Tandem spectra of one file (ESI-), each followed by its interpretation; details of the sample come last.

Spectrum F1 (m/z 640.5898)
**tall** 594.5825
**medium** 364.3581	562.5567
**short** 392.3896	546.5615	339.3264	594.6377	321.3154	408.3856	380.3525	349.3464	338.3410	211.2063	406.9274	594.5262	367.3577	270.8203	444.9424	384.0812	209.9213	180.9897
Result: Ion formula C39H78NO5-; adduct and structure open. Likely class: Sphingolipids. Estimated probability 1.00. Elutes at 12.9 min. CE 30.
Assigned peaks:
594.5825 C38H76NO3-
562.5567 C37H72NO2-
546.5615 C37H72NO-
392.3896 C26H50NO-
364.3581 C24H46NO-
339.3264 C22H43O2-

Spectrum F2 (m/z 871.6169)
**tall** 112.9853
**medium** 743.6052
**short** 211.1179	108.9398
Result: Ion formula C45H89N2NaO10P-; adduct and structure open. This ion alone may not settle the call. Estimated probability 0.94. Elutes at 13.0 min. CE 30.
Assigned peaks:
112.9853 C2H2NaO4-

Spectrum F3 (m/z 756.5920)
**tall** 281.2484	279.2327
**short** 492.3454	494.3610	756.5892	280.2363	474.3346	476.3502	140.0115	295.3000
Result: Ion formula C43H83NO7P-; adduct and structure open. Likely class: Glycerophospholipids. Estimated probability 1.00. Elutes at 13.0 min. CE 30.
Assigned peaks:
756.5892 C43H83NO7P- (precursor)
494.3610 C25H53NO6P-
492.3454 C25H51NO6P-
281.2484 C18H33O2-
279.2327 C18H31O2-

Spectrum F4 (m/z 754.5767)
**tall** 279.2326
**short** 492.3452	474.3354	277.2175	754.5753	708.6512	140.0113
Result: Lipid PE O-38:3 (C43H82NO7P, [M-H]-); chains and positions are not fixed. Estimated probability 0.92. Elutes at 13.0 min. CE 30.
Assigned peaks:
754.5753 C43H81NO7P- (precursor)
492.3452 C25H51NO6P-
279.2326 C18H31O2-

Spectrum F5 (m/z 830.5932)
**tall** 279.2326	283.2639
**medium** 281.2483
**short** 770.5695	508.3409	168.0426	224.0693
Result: Fragments are those of a phosphatidylcholine. Mass fits PC 36:2, C44H84NO8P, as [M+HCOO]-. Elutes at 13.0 min. CE 30.
Assigned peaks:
770.5695 C43H81NO8P-
508.3409 C25H51NO7P-
283.2639 C18H35O2-
281.2483 C18H33O2-
279.2326 C18H31O2-

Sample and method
Organism: Helicoverpa armigera
Mass spectrometer: Thermo Fusion Tribrid Orbitrap
Preparation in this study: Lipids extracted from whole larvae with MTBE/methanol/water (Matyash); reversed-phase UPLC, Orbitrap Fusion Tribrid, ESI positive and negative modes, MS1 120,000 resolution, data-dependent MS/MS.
Run details: medium: artificial diet; treatment: artificial diet (control); method: negative mode; time: early response (0.5-6 h); material: whole larvae
Project: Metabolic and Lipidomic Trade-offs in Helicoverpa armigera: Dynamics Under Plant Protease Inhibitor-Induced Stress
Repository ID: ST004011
